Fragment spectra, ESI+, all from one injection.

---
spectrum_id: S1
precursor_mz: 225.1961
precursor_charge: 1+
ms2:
  100.1119: 6  # C6H14N+
  102.1277: 3  # C6H16N+
  225.1963: 100  # C13H25N2O+ (precursor)
Assignment: Dicyclohexylurea, O=C(NC1CCCCC1)NC1CCCCC1; C13H24N2O, [M+H]+. No standard was run. Likely class: Organic carbonic acids and derivatives. Estimated probability 0.92. Retention time: 0.0 min. CE 21.
Possible structures for C13H24N2O [M+H]+ (probability): Dicyclohexylurea, O=C(NC1CCCCC1)NC1CCCCC1 (92%); something else (8%)

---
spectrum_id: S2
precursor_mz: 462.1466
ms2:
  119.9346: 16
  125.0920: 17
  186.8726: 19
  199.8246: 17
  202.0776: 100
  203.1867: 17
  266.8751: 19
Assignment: No annotation. Retention time: 0.1 min. CE 21.

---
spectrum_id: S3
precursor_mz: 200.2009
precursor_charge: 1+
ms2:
  74.0965: 7  # C4H12N+
  103.0750: 2
  140.1435: 32  # C9H18N+
  172.0468: 2
  187.8659: 2
  200.2010: 100  # C12H26NO+ (precursor)
Assignment: The ion is C12H26NO+. Estimated probability 0.98. Retention time: 0.4 min. CE 21.

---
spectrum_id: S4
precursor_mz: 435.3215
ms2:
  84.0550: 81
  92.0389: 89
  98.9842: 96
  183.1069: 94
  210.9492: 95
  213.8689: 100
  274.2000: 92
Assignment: No annotation. Retention time: 0.4 min. CE 21.

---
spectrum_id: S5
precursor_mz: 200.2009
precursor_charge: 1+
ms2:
  53.9156: 2
  74.0965: 5  # C4H12N+
  111.1168: 3  # C8H15+
  114.0144: 2
  140.1434: 31  # C9H18N+
  200.2010: 100  # C12H26NO+ (precursor)
Assignment: The ion is C12H26NO+. Estimated probability 0.98. Retention time: 0.5 min. CE 21.

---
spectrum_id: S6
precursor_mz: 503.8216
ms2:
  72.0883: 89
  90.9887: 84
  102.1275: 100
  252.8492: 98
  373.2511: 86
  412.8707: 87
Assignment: Not annotated. Retention time: 0.6 min. CE 21.

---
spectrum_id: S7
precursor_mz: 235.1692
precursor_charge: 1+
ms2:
  124.9424: 1
  126.1699: 1
  179.1063: 3  # C11H15O2+
  235.1691: 100  # C15H23O2+ (precursor)
Assignment: The ion is C15H23O2+. Estimated probability 0.91. Retention time: 0.6 min. CE 21.

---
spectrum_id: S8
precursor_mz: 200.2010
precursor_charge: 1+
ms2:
  74.0965: 5  # C4H12N+
  87.0005: 2
  140.1432: 26  # C9H18N+
  200.2009: 100  # C12H26NO+ (precursor)
Assignment: The ion is C12H26NO+. Estimated probability 0.98. Retention time: 0.7 min. CE 21.

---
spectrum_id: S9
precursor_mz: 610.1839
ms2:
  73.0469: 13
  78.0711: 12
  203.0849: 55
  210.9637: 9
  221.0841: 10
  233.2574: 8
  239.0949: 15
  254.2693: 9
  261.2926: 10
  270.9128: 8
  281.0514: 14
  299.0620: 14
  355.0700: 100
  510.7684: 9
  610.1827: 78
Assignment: No confident match or formula. Retention time: 0.7 min. CE 21.

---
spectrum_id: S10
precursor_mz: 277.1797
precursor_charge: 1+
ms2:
  57.9672: 5
  173.1049: 4
  221.1178: 6  # C13H17O3+
  235.1690: 6  # C15H23O2+
  277.1795: 100  # C17H25O3+ (precursor)
Assignment: The ion is C17H25O3+. Estimated probability 0.92. Retention time: 0.8 min. CE 21.

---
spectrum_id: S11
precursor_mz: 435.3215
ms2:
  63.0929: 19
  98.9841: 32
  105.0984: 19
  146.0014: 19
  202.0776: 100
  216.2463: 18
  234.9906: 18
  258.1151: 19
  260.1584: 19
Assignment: Unknown. Retention time: 0.9 min. CE 21.

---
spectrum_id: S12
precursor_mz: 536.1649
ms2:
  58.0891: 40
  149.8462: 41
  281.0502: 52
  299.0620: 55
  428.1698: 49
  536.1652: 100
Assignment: No annotation. Retention time: 1.0 min. CE 21.

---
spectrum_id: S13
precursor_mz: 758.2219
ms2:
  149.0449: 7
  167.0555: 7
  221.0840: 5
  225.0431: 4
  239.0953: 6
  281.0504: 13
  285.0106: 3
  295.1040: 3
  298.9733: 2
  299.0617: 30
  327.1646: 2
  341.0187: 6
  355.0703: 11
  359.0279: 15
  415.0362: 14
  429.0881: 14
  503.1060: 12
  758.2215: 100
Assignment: No confident match or formula. Retention time: 1.1 min. CE 21.

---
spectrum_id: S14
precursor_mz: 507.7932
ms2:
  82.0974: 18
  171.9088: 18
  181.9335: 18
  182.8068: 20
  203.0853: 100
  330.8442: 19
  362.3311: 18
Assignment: Unknown. Retention time: 1.1 min. CE 21.

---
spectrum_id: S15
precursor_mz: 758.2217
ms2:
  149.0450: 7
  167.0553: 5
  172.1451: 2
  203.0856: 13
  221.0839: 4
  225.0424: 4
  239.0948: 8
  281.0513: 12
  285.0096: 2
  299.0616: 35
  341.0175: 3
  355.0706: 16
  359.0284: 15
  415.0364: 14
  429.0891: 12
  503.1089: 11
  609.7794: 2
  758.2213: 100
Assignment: Unknown. Retention time: 1.2 min. CE 21.

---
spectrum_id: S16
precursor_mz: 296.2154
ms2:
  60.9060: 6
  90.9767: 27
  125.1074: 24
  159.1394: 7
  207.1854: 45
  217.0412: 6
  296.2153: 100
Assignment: No confident match or formula. Retention time: 1.3 min. CE 21.

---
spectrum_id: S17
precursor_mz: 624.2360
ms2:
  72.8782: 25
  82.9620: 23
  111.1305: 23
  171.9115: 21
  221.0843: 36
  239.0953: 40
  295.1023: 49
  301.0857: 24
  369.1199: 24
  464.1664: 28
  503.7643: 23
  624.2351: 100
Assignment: Unassigned. Retention time: 1.3 min. CE 21.

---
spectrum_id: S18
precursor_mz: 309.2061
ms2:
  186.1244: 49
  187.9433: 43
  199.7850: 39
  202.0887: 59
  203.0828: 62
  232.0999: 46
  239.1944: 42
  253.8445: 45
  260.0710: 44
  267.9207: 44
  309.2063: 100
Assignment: Unknown. Retention time: 1.4 min. CE 21.

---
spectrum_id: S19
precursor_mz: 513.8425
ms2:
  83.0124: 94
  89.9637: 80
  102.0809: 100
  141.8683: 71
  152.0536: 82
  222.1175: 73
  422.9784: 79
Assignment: Not annotated. Retention time: 1.4 min. CE 21.

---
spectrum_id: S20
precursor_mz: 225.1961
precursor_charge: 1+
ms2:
  61.9907: 2
  88.1121: 3  # C5H14N+
  100.1121: 6  # C6H14N+
  102.1276: 11  # C6H16N+
  164.8917: 2
  225.1961: 100  # C13H25N2O+ (precursor)
Assignment: The ion is C13H25N2O+. Estimated probability 0.93. Retention time: 1.5 min. CE 21.
Possible structures for C13H24N2O [M+H]+ (probability): Dicyclohexylurea, O=C(NC1CCCCC1)NC1CCCCC1 (36%); something else (64%)

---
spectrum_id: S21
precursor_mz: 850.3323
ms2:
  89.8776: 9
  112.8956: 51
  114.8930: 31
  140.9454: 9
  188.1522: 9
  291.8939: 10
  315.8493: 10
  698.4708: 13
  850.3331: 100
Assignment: Unknown. Retention time: 1.5 min. CE 21.

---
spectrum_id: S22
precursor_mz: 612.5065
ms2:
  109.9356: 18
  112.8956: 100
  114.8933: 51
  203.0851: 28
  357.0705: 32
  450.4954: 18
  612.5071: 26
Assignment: No annotation. Retention time: 1.6 min. CE 21.

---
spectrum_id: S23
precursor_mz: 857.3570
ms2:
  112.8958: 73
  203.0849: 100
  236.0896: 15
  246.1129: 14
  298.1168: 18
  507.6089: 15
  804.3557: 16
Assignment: Not annotated. Retention time: 1.6 min. CE 21.

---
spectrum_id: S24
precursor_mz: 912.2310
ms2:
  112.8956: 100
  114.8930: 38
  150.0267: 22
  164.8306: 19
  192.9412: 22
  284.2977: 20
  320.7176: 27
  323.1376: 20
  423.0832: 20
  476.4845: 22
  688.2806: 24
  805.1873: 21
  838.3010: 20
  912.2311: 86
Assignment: Unassigned. Retention time: 1.7 min. CE 21.

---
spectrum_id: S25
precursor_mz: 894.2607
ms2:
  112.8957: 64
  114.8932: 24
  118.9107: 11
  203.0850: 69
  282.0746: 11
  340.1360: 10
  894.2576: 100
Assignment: No confident match or formula. Retention time: 1.8 min. CE 21.

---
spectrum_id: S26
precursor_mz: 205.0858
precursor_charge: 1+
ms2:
  46.9960: 16
  48.9424: 17
  50.0125: 19
  57.0699: 39  # C4H9+
  99.1049: 18
  101.1369: 19
  149.0233: 100  # C8H5O3+
  179.9703: 21
  205.0859: 44  # C12H13O3+ (precursor)
Assignment: The ion is C12H13O3+. Estimated probability 0.97. Retention time: 1.8 min. CE 21.
Possible structures for C12H14O4 [M+H-H2O]+ (probability): Diethyl phthalate, CCOC(=O)c1ccccc1C(=O)OCC (30%); Monobutyl phthalate, CCCCOC(=O)c1ccccc1C(=O)O (11%); something else (59%)

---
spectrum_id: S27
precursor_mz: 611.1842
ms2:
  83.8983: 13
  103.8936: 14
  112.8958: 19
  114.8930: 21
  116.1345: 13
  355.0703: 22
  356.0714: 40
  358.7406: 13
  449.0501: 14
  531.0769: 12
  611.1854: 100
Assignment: Unassigned. Retention time: 1.9 min. CE 21.

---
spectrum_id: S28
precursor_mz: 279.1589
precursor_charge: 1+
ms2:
  57.0700: 8  # C4H9+
  64.9894: 7
  71.0856: 11  # C5H11+
  149.0234: 100  # C8H5O3+
  167.0341: 32  # C8H7O4+
  251.0702: 8
  253.9435: 7
  279.1574: 18  # C16H23O4+ (precursor)
Assignment: The ion is C16H23O4+. Likely class: Benzene and substituted derivatives. Estimated probability 1.00. Retention time: 1.9 min. CE 21.

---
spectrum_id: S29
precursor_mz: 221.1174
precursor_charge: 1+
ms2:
  77.0185: 2
  104.1019: 3
  161.0960: 7  # C11H13O+
  162.9911: 2
  165.0545: 8  # C9H9O3+
  193.0861: 3  # C11H13O3+
  203.1064: 3  # C13H15O2+
  221.1172: 100  # C13H17O3+ (precursor)
Assignment: The ion is C13H17O3+. Estimated probability 0.96. Retention time: 2.0 min. CE 21.

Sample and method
Species: Homo sapiens; human cytomegalovirus
Instrument: Thermo Orbitrap Exploris 240
Preparation in this study: Cells scraped in cold 50% methanol, two chloroform extractions, dried under nitrogen, resuspended in chloroform:methanol:isopropanol 1:1:1. Reversed-phase Kinetex C18 LC, Orbitrap Exploris 240, positive mode.
Method: positive mode, reversed phase C18
Treatment: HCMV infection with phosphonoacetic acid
Dose: 100 ug/mL
Material: cultured primary fibroblast cells
Strain: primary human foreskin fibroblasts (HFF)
Time: 72 hours post infection
Dataset: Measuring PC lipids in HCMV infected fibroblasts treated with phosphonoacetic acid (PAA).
